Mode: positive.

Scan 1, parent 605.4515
strong (>30%): 605.447 [C35H61N2O6+ (precursor)]
medium (5-30%): 547.415 [C32H55N2O5+ (loss of C3H6O)] 587.439 [C35H59N2O5+ (loss of H2O)] 588.445 603.433
weak (<5%): 157.096 [C7H13N2O2+] 159.119 161.090 189.127 [C13H17O+] 200.952 203.176 [C10H23N2O2+] 229.198 249.148 [C15H21O3+] 250.165 [C11H24NO5+] 281.194 [C13H29O6+] 518.403 547.330 548.412 573.394 589.434 602.412 602.455
Assignment: Best formula C35H60N2O6 as [M+H]+; not identified further. Observed at 492 s.

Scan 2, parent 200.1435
strong (>30%): 170.098 [C12H12N+ (loss of C2H6)] 171.104 200.143 [C14H18N+ (precursor)]
medium (5-30%): 157.090 172.108
weak (<5%): 143.074 158.064 175.063
Assignment: Likely formula C14H17N ([M+H]+, ion C14H18N+). Confidence 0.98. Observed at 837 s.

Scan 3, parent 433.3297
strong (>30%): 213.166 255.211 [C19H27+] 397.309 [C27H41O2+ (loss of 2 H2O)] 398.313
medium (5-30%): 105.071 [C8H9+] 119.087 121.101 [C9H13+] 131.087 [C10H11+] 133.102 [C10H13+] 145.102 [C11H13+] 147.117 [C11H15+] 159.119 161.131 [C12H17+] 173.133 [C13H17+] 185.132 [C14H17+] 187.147 [C14H19+] 199.149 [C15H19+] 201.164 [C15H21+] 215.179 [C16H23+] 227.180 [C17H23+] 241.195 [C18H25+] 289.216 [C19H29O2+]
Assignment: [M+H-H2O]+ of trihydroxycholestanoic acid (C27H46O5); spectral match. CC(CCCC(C)C1CCC2C3C(O)CC4CC(O)CCC4(C)C3CC(O)C12C)C(=O)O. Observed at 390 s.

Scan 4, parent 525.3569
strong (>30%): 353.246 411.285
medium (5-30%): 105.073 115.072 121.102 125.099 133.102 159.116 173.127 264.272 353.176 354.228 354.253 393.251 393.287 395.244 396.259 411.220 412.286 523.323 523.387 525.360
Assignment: Unknown. Observed at 475 s.

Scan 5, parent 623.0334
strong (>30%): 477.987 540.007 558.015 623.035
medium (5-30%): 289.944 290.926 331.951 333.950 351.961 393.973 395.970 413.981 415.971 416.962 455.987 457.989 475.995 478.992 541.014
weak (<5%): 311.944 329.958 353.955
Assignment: No annotation. Observed at 754 s.

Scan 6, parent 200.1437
strong (>30%): 170.097 [C12H12N+ (loss of C2H6)] 171.103 200.143 [C14H18N+ (precursor)]
medium (5-30%): 157.087 172.109
weak (<5%): 143.074 158.059 158.095 175.063
Assignment: Likely formula C14H17N ([M+H]+, ion C14H18N+). Confidence 0.98. Observed at 457 s.

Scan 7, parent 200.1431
strong (>30%): 170.098 [C12H12N+ (loss of C2H6)] 171.104 200.143 [C14H18N+ (precursor)]
medium (5-30%): 143.073 157.092 172.107 175.064
weak (<5%): 158.061
Assignment: Likely formula C14H17N ([M+H]+, ion C14H18N+). Confidence 0.98. Observed at 585 s.

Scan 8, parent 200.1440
strong (>30%): 170.097 [C12H12N+ (loss of C2H6)] 171.103 200.143 [C14H18N+ (precursor)]
medium (5-30%): 143.074 157.088 172.109 175.062
Assignment: Likely formula C14H17N ([M+H]+, ion C14H18N+). Class: Quinolines and derivatives. Confidence 0.98. Observed at 423 s.

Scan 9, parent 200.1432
strong (>30%): 170.097 [C12H12N+ (loss of C2H6)] 171.104 200.143 [C14H18N+ (precursor)]
medium (5-30%): 143.073 157.088 172.110 175.062
Assignment: Likely formula C14H17N ([M+H]+, ion C14H18N+). Class: Quinolines and derivatives. Confidence 0.98. Observed at 804 s.

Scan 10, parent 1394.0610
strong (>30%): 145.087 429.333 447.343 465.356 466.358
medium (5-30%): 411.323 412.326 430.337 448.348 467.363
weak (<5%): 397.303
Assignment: Unknown. Observed at 383 s.

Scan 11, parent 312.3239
strong (>30%): 256.262 [C16H34NO+ (loss of C4H8)] 312.324 [C20H42NO+ (precursor)]
medium (5-30%): 257.265
Assignment: Likely formula C20H41NO ([M+H]+, ion C20H42NO+). Confidence 0.98. Observed at 469 s.

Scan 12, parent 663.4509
strong (>30%): 439.198 495.263 [C30H40O4P+] 496.267 551.326 [C34H48O4P+]
medium (5-30%): 327.078 383.137 [C22H24O4P+] 440.204 497.268 552.331 553.335 607.389 [C38H56O4P+ (loss of C4H8)] 608.389 663.450 [C42H64O4P+ (precursor)]
weak (<5%): 383.084 384.134 440.168 495.147
Assignment: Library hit: Tris(2,4-di-tert-butylphenyl)phosphate; C42H63O4P; [M+H]+; CC(C)(C)c1ccc(OP(=O)(Oc2ccc(C(C)(C)C)cc2C(C)(C)C)Oc2ccc(C(C)(C)C)cc2C(C)(C)C)c(C(C)(C)C)c1. Observed at 590 s.

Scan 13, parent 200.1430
strong (>30%): 170.097 [C12H12N+ (loss of C2H6)] 171.104 200.143 [C14H18N+ (precursor)]
medium (5-30%): 143.074 157.087 158.058 172.112 [C12H14N+ (loss of C2H4)] 175.061
Assignment: Likely formula C14H17N ([M+H]+, ion C14H18N+). Class: Quinolines and derivatives. Confidence 0.98. Observed at 711 s.

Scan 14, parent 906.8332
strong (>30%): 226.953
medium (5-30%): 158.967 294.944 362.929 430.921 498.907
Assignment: Unassigned. Observed at 723 s.

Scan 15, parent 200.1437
strong (>30%): 170.097 [C12H12N+ (loss of C2H6)] 171.102 200.143 [C14H18N+ (precursor)]
medium (5-30%): 143.076 157.089 172.108 175.066
weak (<5%): 156.081 [C11H10N+ (loss of C3H8)] 158.097 [C11H12N+ (loss of C3H6)] 170.058
Assignment: Likely formula C14H17N ([M+H]+, ion C14H18N+). Class: Quinolines and derivatives. Confidence 0.98. Observed at 741 s.

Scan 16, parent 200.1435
strong (>30%): 170.097 [C12H12N+ (loss of C2H6)] 171.105 200.143 [C14H18N+ (precursor)]
medium (5-30%): 157.088 172.109
weak (<5%): 143.074 158.058 158.095 [C11H12N+ (loss of C3H6)] 175.060
Assignment: Likely formula C14H17N ([M+H]+, ion C14H18N+). Class: Quinolines and derivatives. Confidence 0.98. Observed at 488 s.

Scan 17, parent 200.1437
strong (>30%): 170.097 [C12H12N+ (loss of C2H6)] 171.104 200.143 [C14H18N+ (precursor)]
medium (5-30%): 143.074 157.091 172.107 175.063
Assignment: Composition C14H18N+; not identified further. Class: Quinolines and derivatives. Confidence 1.00. Observed at 520 s.

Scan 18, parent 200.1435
strong (>30%): 170.096 [C12H12N+ (loss of C2H6)] 171.103 200.143 [C14H18N+ (precursor)]
medium (5-30%): 143.075 157.089 175.063
weak (<5%): 172.106
Assignment: Likely formula C14H17N ([M+H]+, ion C14H18N+). Confidence 0.98. Observed at 680 s.

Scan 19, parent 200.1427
strong (>30%): 170.097 [C12H12N+ (loss of C2H6)] 171.104 200.143 [C14H18N+ (precursor)]
medium (5-30%): 143.073 157.090 158.064
weak (<5%): 158.095 172.107 175.064
Assignment: Likely formula C14H17N ([M+H]+, ion C14H18N+). Confidence 0.98. Observed at 709 s.

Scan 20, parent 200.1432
strong (>30%): 170.097 [C12H12N+ (loss of C2H6)] 171.103 200.143 [C14H18N+ (precursor)]
medium (5-30%): 143.073 157.089 172.108 175.065
weak (<5%): 158.060
Assignment: Likely formula C14H17N ([M+H]+, ion C14H18N+). Class: Quinolines and derivatives. Confidence 0.98. Observed at 424 s.

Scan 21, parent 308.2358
strong (>30%): 236.144 [C17H18N+ (loss of C5H12)] 237.149 308.237 [C22H30N+ (precursor)]
medium (5-30%): 184.114 198.127 [C14H16N+] 209.119 210.122 222.129 [C16H16N+ (loss of C6H14)] 223.136 250.159 [C18H20N+ (loss of C4H10)] 251.167 252.170 264.173 [C19H22N+ (loss of C3H8)] 265.179 280.205 [C20H26N+ (loss of C2H4)]
weak (<5%): 208.111 [C15H14N+] 224.142 238.158 [C17H20N+ (loss of C5H10)] 279.198
Assignment: Composition C22H30N+; not identified further. Confidence 0.91. Observed at 364 s.

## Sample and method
Source given for the study: animalia
Instrument: maXis
Preparation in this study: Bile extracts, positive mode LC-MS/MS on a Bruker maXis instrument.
Method: positive mode LC-MS/MS, maXis
Material: bile
Data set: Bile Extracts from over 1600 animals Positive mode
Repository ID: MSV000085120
